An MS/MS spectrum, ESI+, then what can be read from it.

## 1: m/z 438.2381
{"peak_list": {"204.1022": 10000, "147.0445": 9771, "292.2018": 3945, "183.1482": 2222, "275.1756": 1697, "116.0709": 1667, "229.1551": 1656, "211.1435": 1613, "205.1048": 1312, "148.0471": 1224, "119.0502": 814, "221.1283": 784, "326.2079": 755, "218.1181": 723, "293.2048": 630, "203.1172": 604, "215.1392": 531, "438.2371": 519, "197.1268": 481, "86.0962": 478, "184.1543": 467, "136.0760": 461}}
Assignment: C25H31N3O4, [M+H]+: Dicoumaroyl Spermidine or an isomer (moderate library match). c1cc(O)ccc1C=CC(=O)NCCCCNCCCNC(=O)C=Cc1ccc(O)cc1. Retention 2.0 min.
Fragment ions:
119.0502 C8H7O+
147.0445 C9H7O2+
203.1172 C12H15N2O+
204.1022 C12H14NO2+
221.1283 C12H17N2O2+
275.1756 C16H23N2O2+
292.2018 C16H26N3O2+
438.2371 precursor

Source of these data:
Species: Mus musculus
Mass spectrometer: impact
Run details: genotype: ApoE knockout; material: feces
Study: ApoE-Knockout Mice Hypoxia Antibiotics
